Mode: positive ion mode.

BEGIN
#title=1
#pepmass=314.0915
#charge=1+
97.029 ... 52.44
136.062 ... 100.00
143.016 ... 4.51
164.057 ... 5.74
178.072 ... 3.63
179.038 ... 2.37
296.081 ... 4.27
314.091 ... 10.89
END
Putatively 5'-Deoxy-5'-(methylsulfinyl)adenosine (C11H15N5O4S, [M+H]+): CS(=O)CC1OC(n2cnc3c(N)ncnc32)C(O)C1O. Retention time: 1.1 min.
Peak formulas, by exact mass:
  97.029 = C5H5O2+
  143.016 = C6H7O2S+
  164.057 = C6H6N5O+
  178.072 = C7H8N5O+
  314.091 = precursor

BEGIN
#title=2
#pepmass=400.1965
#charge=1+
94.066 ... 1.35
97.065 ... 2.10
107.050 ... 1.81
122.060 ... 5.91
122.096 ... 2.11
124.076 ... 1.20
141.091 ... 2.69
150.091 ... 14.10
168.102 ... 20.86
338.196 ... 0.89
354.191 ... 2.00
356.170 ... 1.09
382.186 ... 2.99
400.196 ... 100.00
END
Neutral formula C19H29NO8 ([M+H]+); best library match Onetine, SMILES CC1CC(O)(C(C)O)C(=O)OC2CCN(C)CC=C(COC(=O)C1(C)O)C2=O. Retention time: 3.0 min.
Peak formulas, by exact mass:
  94.066 = C6H8N+
  97.065 = C6H9O+
  107.050 = C7H7O+
  122.060 = C7H8NO+
  122.096 = C8H12N+
  124.076 = C7H10NO+
  141.091 = C8H13O2+
  150.091 = C9H12NO+
  168.102 = C9H14NO2+
  338.196 = C18H28NO5+
  354.191 = C18H28NO6+
  356.170 = C17H26NO7+
  382.186 = C19H28NO7+
  400.196 = precursor

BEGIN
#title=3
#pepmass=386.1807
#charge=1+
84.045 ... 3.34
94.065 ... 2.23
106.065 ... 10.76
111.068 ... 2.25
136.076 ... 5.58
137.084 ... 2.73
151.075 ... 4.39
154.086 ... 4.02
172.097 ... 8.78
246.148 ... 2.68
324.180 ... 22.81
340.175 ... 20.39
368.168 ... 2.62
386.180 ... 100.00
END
C18H28NO8+; most likely C18H27NO8 as [M+H]+. No structure assigned. Estimated probability 0.98. Retention time: 3.2 min.
Peak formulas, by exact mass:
  84.045 = C4H6NO+
  94.065 = C6H8N+
  106.065 = C7H8N+
  136.076 = C8H10NO+
  137.084 = C8H11NO+•
  151.075 = C9H11O2+
  154.086 = C8H12NO2+
  172.097 = C8H14NO3+
  324.180 = C17H26NO5+
  340.175 = C17H26NO6+
  386.180 = precursor

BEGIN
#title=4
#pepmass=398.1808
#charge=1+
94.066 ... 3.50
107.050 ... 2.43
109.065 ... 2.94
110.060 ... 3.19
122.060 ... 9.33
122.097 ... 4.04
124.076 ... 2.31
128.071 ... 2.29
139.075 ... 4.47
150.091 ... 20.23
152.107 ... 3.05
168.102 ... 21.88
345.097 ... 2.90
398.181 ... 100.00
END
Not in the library, but it fragments like Onetine (CC1CC(O)(C(C)O)C(=O)OC2CCN(C)CC=C(COC(=O)C1(C)O)C2=O) offset by -2.0157 = -H2. (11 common, 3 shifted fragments) Formula C19H27NO8, [M+H]+. The link is tentative. Retention time: 3.2 min.
Peak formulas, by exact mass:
  94.066 = C6H8N+
  107.050 = C7H7O+
  109.065 = C7H9O+
  110.060 = C6H8NO+
  122.060 = C7H8NO+
  122.097 = C8H12N+
  124.076 = C7H10NO+
  139.075 = C8H11O2+
  150.091 = C9H12NO+
  152.107 = C9H14NO+
  168.102 = C9H14NO2+
  398.181 = precursor

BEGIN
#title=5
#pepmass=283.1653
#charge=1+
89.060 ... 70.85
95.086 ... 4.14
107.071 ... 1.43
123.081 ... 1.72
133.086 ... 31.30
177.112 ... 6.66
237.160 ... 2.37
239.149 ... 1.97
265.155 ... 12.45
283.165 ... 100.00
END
Ion formula probably C14H23N2O4+. Another ion of the same compound would help confirm this. Estimated probability 0.79. Retention time: 3.4 min.
Peak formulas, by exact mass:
  95.086 = C7H11+
  265.155 = C14H21N2O3+
  283.165 = precursor

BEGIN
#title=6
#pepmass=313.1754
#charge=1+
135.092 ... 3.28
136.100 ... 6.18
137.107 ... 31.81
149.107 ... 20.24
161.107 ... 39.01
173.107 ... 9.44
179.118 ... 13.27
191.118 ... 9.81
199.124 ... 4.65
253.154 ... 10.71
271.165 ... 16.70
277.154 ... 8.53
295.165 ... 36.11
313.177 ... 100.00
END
C15H25N2O5+; most likely C15H24N2O5 as [M+H]+. No structure assigned. Estimated probability 0.99. Retention time: 3.6 min.
Peak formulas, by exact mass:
  135.092 = C8H11N2+
  136.100 = C8H12N2+•
  137.107 = C8H13N2+
  149.107 = C9H13N2+
  161.107 = C10H13N2+
  179.118 = C10H15N2O+
  191.118 = C11H15N2O+
  199.124 = C13H15N2+
  253.154 = C13H21N2O3+
  271.165 = C13H23N2O4+
  277.154 = C15H21N2O3+
  295.165 = C15H23N2O4+
  313.177 = precursor
Chance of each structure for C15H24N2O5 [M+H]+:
  21% CC(=O)Nc1cc(C)c(C)cc1NCC(O)C(O)C(O)CO (in silico)
  79% other

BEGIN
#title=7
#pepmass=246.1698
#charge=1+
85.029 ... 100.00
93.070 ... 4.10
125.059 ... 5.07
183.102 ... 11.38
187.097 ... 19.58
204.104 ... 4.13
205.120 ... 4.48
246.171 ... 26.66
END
The ion is C12H24NO4+. Estimated probability 0.97. Retention time: 3.6 min.
Peak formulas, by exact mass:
  85.029 = C4H5O2+
  93.070 = C7H9+
  125.059 = C7H9O2+
  183.102 = C10H15O3+
  187.097 = C9H15O4+
  246.171 = precursor

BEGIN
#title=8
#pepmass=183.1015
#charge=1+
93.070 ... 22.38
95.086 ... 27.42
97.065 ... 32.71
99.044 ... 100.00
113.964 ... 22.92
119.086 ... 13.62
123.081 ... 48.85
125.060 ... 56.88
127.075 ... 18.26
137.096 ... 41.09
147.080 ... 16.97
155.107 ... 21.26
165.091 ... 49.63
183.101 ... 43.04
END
The ion is C10H15O3+. Estimated probability 1.00. Retention time: 3.7 min.
Peak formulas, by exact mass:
  93.070 = C7H9+
  95.086 = C7H11+
  97.065 = C6H9O+
  99.044 = C5H7O2+
  119.086 = C9H11+
  123.081 = C8H11O+
  125.060 = C7H9O2+
  127.075 = C7H11O2+
  137.096 = C9H13O+
  147.080 = C10H11O+
  155.107 = C9H15O2+
  165.091 = C10H13O2+
  183.101 = precursor

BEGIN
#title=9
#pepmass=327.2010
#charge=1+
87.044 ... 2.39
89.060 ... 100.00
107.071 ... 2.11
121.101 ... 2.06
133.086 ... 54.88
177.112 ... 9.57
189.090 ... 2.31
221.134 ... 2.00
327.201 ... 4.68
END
The ion is C14H31O8+. Estimated probability 1.00. Retention time: 3.7 min.
Peak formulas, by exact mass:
  89.060 = C4H9O2+
  133.086 = C6H13O3+
  177.112 = C8H17O4+
  327.201 = precursor

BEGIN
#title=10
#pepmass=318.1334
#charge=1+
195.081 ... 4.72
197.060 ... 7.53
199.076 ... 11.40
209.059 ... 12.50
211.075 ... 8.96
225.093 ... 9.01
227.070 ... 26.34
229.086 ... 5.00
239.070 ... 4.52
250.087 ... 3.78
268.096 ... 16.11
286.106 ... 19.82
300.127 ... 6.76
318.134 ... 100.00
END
C17H20NO5+; most likely C17H19NO5 as [M+H]+. No structure assigned. Estimated probability 0.97. Retention time: 3.7 min.
Peak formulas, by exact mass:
  195.081 = C14H11O+
  197.060 = C13H9O2+
  199.076 = C13H11O2+
  209.059 = C14H9O2+
  211.075 = C14H11O2+
  225.093 = C15H13O2+
  227.070 = C14H11O3+
  229.086 = C14H13O3+
  239.070 = C15H11O3+
  250.087 = C16H12NO2+
  268.096 = C16H14NO3+
  318.134 = precursor
Chance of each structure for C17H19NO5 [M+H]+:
  18% Haemanthidine, COC1C=CC23c4cc5c(cc4C(O)N(CC2O)C3C1)OCO5
  3% COC1C=CC23c4cc5c(cc4C(O)OC2CNC3C1)OCO5 (in silico)
  79% other

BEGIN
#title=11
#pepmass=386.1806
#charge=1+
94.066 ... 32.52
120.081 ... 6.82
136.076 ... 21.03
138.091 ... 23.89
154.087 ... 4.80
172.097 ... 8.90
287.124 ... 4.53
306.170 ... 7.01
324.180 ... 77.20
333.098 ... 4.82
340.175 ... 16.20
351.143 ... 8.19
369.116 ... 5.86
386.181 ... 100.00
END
C18H28NO8+; most likely C18H27NO8 as [M+H]+. No structure assigned. Estimated probability 0.93. Retention time: 3.7 min.
Peak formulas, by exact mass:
  94.066 = C6H8N+
  120.081 = C8H10N+
  136.076 = C8H10NO+
  138.091 = C8H12NO+
  154.087 = C8H12NO2+
  172.097 = C8H14NO3+
  306.170 = C17H24NO4+
  324.180 = C17H26NO5+
  351.143 = C18H23O7+
  386.181 = precursor

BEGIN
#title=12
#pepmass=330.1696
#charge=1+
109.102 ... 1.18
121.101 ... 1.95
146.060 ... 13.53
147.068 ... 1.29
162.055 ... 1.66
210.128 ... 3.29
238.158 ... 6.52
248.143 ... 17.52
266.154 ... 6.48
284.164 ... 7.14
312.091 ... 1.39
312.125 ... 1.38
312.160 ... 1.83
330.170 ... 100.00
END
C19H24NO4+; most likely C19H23NO4 as [M+H]+. No structure assigned. Estimated probability 0.83. Retention time: 3.8 min.
Peak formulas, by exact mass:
  109.102 = C8H13+
  121.101 = C9H13+
  146.060 = C9H8NO+
  162.055 = C9H8NO2+
  210.128 = C15H16N+
  248.143 = C18H18N+
  266.154 = C18H20NO+
  284.164 = C18H22NO2+
  312.160 = C19H22NO3+
  330.170 = precursor

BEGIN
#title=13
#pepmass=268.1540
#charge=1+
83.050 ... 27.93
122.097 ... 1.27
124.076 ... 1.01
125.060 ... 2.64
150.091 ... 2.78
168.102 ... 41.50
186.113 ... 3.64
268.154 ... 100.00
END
The ion is C14H22NO4+. Estimated probability 1.00. Retention time: 3.9 min.
Peak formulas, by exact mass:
  83.050 = C5H7O+
  125.060 = C7H9O2+
  150.091 = C9H12NO+
  168.102 = C9H14NO2+
  186.113 = C9H16NO3+
  268.154 = precursor

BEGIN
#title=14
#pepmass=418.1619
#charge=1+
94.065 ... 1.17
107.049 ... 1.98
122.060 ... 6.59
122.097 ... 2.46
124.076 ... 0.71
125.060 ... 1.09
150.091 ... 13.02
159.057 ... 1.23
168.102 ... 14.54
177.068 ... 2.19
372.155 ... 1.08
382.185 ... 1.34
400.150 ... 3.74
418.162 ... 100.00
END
C19H29ClNO7+; most likely C19H28ClNO7 as [M+H]+. No structure assigned. Estimated probability 0.95. Retention time: 4.1 min.
Peak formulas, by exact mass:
  94.065 = C6H8N+
  107.049 = C7H7O+
  122.060 = C7H8NO+
  122.097 = C8H12N+
  124.076 = C7H10NO+
  125.060 = C7H9O2+
  150.091 = C9H12NO+
  159.057 = C8H12ClO+
  168.102 = C9H14NO2+
  177.068 = C8H14ClO2+
  418.162 = precursor
Chance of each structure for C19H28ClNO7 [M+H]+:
  30% Deactyldoronine, CC1CC(O)(C(C)Cl)C(=O)OC2CCN(C)CC=C(COC(=O)C1(C)O)C2=O
  4% CC1C(C)C(O)(CCl)C(=O)OC2CCN(C)CC=C(COC(=O)C1(C)O)C2=O (in silico)
  66% other

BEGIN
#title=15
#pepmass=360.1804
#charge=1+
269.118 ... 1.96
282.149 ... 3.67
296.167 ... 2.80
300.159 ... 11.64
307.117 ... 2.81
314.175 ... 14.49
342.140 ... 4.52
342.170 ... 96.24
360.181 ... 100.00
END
The ion is C20H26NO5+. Estimated probability 1.00. Retention time: 4.3 min.
Peak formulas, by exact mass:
  300.159 = C18H22NO3+
  314.175 = C19H24NO3+
  342.170 = C20H24NO4+
  360.181 = precursor

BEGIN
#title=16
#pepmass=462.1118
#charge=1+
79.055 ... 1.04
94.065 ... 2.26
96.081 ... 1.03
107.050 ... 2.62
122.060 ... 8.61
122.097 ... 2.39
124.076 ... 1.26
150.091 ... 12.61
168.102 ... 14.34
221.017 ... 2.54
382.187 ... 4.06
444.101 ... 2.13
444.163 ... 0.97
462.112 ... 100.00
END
C19H29BrNO7+; most likely C19H28BrNO7 as [M+H]+. No structure assigned. Class: Macrolides and analogues. Estimated probability 0.96. Retention time: 4.3 min.
Peak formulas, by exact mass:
  79.055 = C6H7+
  94.065 = C6H8N+
  96.081 = C6H10N+
  107.050 = C7H7O+
  122.060 = C7H8NO+
  122.097 = C8H12N+
  124.076 = C7H10NO+
  150.091 = C9H12NO+
  168.102 = C9H14NO2+
  221.017 = C8H14BrO2+
  382.187 = C19H28NO7+
  444.101 = C19H27BrNO6+
  462.112 = precursor
Chance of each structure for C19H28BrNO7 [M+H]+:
  13% CC1CC(O)(C(C)Br)C(=O)OC2CCN(C)CC=C(COC(=O)C1(C)O)C2=O (in silico)
  4% CC1CC(O)(C(C)O)C(=O)OC2CCN(C)CC=C(COC(=O)C1(C)Br)C2=O (in silico)
  83% other

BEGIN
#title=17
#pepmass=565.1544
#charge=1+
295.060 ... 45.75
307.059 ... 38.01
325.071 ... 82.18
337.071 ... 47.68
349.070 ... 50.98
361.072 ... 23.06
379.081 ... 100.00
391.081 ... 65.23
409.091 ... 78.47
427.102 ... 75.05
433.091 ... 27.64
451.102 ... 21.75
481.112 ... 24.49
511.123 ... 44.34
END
Level 2: Isoschaftoside | C26H28O14 | [M+H]+ | O=c1cc(-c2ccc(O)cc2)oc2c(C3OC(CO)C(O)C(O)C3O)c(O)c(C3OCC(O)C(O)C3O)c(O)c12 The spectrum does not separate it from Schaftoside (O=c1cc(-c2ccc(O)cc2)oc2c(C3OCC(O)C(O)C3O)c(O)c(C3OC(CO)C(O)C(O)C3O)c(O)c12). Retention time: 4.3 min.
Peak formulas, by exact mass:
  295.060 = C17H11O5+
  325.071 = C18H13O6+
  337.071 = C19H13O6+
  427.102 = C22H19O9+
  433.091 = C24H17O8+
  451.102 = C24H19O9+
  481.112 = C25H21O10+
  511.123 = C26H23O11+

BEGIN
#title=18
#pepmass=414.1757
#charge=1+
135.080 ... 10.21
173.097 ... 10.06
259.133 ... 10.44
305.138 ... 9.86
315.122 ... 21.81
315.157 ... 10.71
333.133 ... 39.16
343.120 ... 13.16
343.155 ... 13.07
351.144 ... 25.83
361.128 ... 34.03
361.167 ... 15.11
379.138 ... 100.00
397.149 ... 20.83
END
C19H28NO9+; most likely C19H24O9 as [M+NH4]+. No structure assigned. Estimated probability 0.94. Retention time: 4.3 min.
Peak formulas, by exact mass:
  135.080 = C9H11O+
  173.097 = C12H13O+
  259.133 = C16H19O3+
  305.138 = C17H21O5+
  315.122 = C18H19O5+
  333.133 = C18H21O6+
  343.120 = C19H19O6+
  351.144 = C18H23O7+
  361.128 = C19H21O7+
  379.138 = C19H23O8+
  397.149 = C19H25O9+

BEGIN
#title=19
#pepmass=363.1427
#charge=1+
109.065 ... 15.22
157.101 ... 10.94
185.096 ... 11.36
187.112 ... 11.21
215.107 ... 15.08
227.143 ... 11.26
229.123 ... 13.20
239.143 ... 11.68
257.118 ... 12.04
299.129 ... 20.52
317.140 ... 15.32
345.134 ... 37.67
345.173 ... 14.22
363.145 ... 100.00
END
The ion is C19H23O7+. Estimated probability 0.99. Retention time: 4.4 min.
Peak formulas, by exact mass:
  109.065 = C7H9O+
  157.101 = C12H13+
  185.096 = C13H13O+
  187.112 = C13H15O+
  215.107 = C14H15O2+
  227.143 = C16H19O+
  229.123 = C15H17O2+
  239.143 = C17H19O+
  257.118 = C16H17O3+
  299.129 = C18H19O4+
  317.140 = C18H21O5+
  345.134 = C19H21O6+
  363.145 = precursor

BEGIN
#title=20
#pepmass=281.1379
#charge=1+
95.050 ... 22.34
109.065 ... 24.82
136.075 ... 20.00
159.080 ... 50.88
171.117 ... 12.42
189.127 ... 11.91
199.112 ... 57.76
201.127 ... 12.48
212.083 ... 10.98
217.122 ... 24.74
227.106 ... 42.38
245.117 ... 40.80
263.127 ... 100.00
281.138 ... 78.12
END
C15H21O5+; most likely C15H20O5 as [M+H]+. No structure assigned. Estimated probability 0.99. Retention time: 4.7 min.
Peak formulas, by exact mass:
  95.050 = C6H7O+
  109.065 = C7H9O+
  159.080 = C11H11O+
  171.117 = C13H15+
  189.127 = C13H17O+
  199.112 = C14H15O+
  201.127 = C14H17O+
  212.083 = C14H12O2+•
  217.122 = C14H17O2+
  227.106 = C15H15O2+
  245.117 = C15H17O3+
  263.127 = C15H19O4+
  281.138 = precursor

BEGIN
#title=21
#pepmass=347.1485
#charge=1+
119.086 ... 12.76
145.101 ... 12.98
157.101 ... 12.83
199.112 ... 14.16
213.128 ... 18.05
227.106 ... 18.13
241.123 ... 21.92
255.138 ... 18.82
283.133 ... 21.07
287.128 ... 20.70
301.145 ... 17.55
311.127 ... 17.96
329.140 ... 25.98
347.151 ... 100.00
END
The ion is C19H23O6+. Estimated probability 1.00. Retention time: 4.8 min.
Peak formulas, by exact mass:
  119.086 = C9H11+
  145.101 = C11H13+
  157.101 = C12H13+
  199.112 = C14H15O+
  213.128 = C15H17O+
  241.123 = C16H17O2+
  255.138 = C17H19O2+
  283.133 = C18H19O3+
  287.128 = C17H19O4+
  301.145 = C18H21O4+
  311.127 = C19H19O4+
  329.140 = C19H21O5+
  347.151 = precursor

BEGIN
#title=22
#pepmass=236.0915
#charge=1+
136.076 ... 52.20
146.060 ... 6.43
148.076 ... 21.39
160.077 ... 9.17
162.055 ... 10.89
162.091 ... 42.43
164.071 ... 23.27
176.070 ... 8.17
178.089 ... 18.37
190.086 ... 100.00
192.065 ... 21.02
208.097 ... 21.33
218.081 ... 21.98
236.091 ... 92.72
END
The ion is C12H14NO4+. Estimated probability 0.99. Retention time: 4.8 min.
Peak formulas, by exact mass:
  136.076 = C8H10NO+
  146.060 = C9H8NO+
  148.076 = C9H10NO+
  160.077 = C10H10NO+
  162.055 = C9H8NO2+
  162.091 = C10H12NO+
  164.071 = C9H10NO2+
  190.086 = C11H12NO2+
  192.065 = C10H10NO3+
  208.097 = C11H14NO3+
  218.081 = C12H12NO3+
  236.091 = precursor

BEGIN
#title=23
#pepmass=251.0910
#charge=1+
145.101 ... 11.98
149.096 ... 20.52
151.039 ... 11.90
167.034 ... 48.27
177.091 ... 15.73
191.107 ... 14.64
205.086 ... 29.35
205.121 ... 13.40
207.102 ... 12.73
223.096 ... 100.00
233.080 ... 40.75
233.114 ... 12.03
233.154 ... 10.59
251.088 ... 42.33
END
The ion is C13H15O5+. Estimated probability 1.00. Retention time: 4.8 min.
Peak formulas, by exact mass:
  145.101 = C11H13+
  149.096 = C10H13O+
  151.039 = C8H7O3+
  167.034 = C8H7O4+
  177.091 = C11H13O2+
  205.086 = C12H13O3+
  207.102 = C12H15O3+
  223.096 = C12H15O4+
  233.080 = C13H13O4+

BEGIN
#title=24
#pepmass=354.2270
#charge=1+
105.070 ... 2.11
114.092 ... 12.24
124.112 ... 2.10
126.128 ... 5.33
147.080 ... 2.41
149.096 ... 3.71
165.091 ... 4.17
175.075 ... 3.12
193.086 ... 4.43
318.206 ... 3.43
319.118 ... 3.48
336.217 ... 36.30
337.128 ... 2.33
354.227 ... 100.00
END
C19H32NO5+; most likely C19H31NO5 as [M+H]+. No structure assigned. Estimated probability 0.95. Retention time: 4.9 min.
Peak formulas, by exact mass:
  105.070 = C8H9+
  114.092 = C6H12NO+
  124.112 = C8H14N+
  126.128 = C8H16N+
  147.080 = C10H11O+
  149.096 = C10H13O+
  165.091 = C10H13O2+
  175.075 = C11H11O2+
  193.086 = C11H13O3+
  318.206 = C19H28NO3+
  336.217 = C19H30NO4+
  354.227 = precursor

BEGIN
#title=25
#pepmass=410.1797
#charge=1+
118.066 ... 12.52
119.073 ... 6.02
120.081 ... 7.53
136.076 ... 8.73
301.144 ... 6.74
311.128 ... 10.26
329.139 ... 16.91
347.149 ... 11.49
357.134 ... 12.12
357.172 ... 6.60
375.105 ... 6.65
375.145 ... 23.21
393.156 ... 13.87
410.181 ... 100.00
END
The ion is C20H28NO8+. Estimated probability 1.00. Retention time: 4.9 min.
Peak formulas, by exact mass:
  301.144 = C18H21O4+
  311.128 = C19H19O4+
  329.139 = C19H21O5+
  347.149 = C19H23O6+
  357.134 = C20H21O6+
  375.145 = C20H23O7+
  393.156 = C20H25O8+
  410.181 = precursor

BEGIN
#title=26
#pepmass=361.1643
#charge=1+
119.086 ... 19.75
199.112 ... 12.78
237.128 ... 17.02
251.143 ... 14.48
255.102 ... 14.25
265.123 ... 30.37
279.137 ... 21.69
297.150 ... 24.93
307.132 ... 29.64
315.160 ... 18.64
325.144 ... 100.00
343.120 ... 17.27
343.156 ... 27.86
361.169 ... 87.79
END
Not annotated. Retention time: 4.9 min.

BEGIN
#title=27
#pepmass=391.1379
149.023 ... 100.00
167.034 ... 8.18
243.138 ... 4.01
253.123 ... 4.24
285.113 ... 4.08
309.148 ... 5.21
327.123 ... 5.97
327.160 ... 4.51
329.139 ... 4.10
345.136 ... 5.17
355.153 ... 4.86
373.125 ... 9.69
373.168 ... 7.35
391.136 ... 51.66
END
Unassigned. Retention time: 4.9 min.

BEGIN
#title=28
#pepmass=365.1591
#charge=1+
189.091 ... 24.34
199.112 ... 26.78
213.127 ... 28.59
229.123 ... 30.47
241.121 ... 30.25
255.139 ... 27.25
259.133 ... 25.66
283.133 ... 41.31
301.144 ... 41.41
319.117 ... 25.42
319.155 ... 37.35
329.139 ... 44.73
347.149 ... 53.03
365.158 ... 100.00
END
C19H25O7+; most likely C19H24O7 as [M+H]+. No structure assigned. Estimated probability 0.88. Retention time: 4.9 min.
Peak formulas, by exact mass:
  189.091 = C12H13O2+
  199.112 = C14H15O+
  213.127 = C15H17O+
  229.123 = C15H17O2+
  255.139 = C17H19O2+
  259.133 = C16H19O3+
  283.133 = C18H19O3+
  301.144 = C18H21O4+
  319.117 = C17H19O6+
  319.155 = C18H23O5+
  329.139 = C19H21O5+
  347.149 = C19H23O6+
  365.158 = precursor

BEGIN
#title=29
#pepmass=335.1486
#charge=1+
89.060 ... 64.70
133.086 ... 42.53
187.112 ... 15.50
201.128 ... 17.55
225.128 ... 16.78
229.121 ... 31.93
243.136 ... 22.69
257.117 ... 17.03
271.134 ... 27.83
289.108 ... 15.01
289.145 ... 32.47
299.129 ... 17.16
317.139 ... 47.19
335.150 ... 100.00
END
C18H23O6+; most likely C18H22O6 as [M+H]+. No structure assigned. Estimated probability 0.88. Retention time: 5.0 min.
Peak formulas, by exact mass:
  89.060 = C4H9O2+
  133.086 = C6H13O3+
  187.112 = C13H15O+
  201.128 = C14H17O+
  225.128 = C16H17O+
  257.117 = C16H17O3+
  271.134 = C17H19O3+
  289.108 = C16H17O5+
  289.145 = C17H21O4+
  299.129 = C18H19O4+
  317.139 = C18H21O5+
  335.150 = precursor

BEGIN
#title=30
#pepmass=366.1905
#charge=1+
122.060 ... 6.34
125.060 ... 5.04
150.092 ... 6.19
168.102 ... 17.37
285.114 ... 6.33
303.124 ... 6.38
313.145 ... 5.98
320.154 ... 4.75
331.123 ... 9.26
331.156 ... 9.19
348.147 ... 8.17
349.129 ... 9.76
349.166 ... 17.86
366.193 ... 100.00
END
The ion is C19H28NO6+. Estimated probability 0.98. Retention time: 5.0 min.
Peak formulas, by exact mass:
  125.060 = C7H9O2+
  150.092 = C9H12NO+
  168.102 = C9H14NO2+
  285.114 = C17H17O4+
  303.124 = C17H19O5+
  313.145 = C19H21O4+
  331.156 = C19H23O5+
  349.166 = C19H25O6+
  366.193 = precursor

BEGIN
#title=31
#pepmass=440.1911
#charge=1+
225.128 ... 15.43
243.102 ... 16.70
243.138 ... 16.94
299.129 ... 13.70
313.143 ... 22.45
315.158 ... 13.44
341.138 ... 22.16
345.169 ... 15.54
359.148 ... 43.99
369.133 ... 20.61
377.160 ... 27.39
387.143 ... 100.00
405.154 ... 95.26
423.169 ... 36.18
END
C21H30NO9+; most likely C21H26O9 as [M+NH4]+. No structure assigned. Estimated probability 0.93. Retention time: 5.1 min.
Peak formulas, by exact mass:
  225.128 = C16H17O+
  243.102 = C15H15O3+
  243.138 = C16H19O2+
  299.129 = C18H19O4+
  313.143 = C19H21O4+
  341.138 = C20H21O5+
  359.148 = C20H23O6+
  369.133 = C21H21O6+
  377.160 = C20H25O7+
  387.143 = C21H23O7+
  405.154 = C21H25O8+

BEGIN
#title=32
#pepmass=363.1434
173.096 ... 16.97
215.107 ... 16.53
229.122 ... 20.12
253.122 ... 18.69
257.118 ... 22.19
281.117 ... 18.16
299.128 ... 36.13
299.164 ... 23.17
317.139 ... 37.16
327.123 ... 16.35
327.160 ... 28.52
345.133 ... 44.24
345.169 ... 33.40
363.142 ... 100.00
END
Not annotated. Retention time: 5.1 min.

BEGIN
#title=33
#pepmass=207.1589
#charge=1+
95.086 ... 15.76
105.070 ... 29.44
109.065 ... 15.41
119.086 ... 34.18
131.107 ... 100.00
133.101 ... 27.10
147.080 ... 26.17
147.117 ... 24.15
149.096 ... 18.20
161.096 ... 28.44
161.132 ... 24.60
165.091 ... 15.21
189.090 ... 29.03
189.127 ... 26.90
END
C10H23O4+; most likely C10H22O4 as [M+H]+. No structure assigned. Estimated probability 0.97. Retention time: 5.1 min.
Peak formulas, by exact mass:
  95.086 = C7H11+
  105.070 = C8H9+
  109.065 = C7H9O+
  119.086 = C9H11+
  131.107 = C7H15O2+

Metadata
Source given for the study: environmental samples
Instrument: Q Exactive
Preparation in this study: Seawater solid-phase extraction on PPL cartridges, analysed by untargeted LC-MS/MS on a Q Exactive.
Extract: PPL solid-phase extraction
Material: coastal sea water DOM
Title: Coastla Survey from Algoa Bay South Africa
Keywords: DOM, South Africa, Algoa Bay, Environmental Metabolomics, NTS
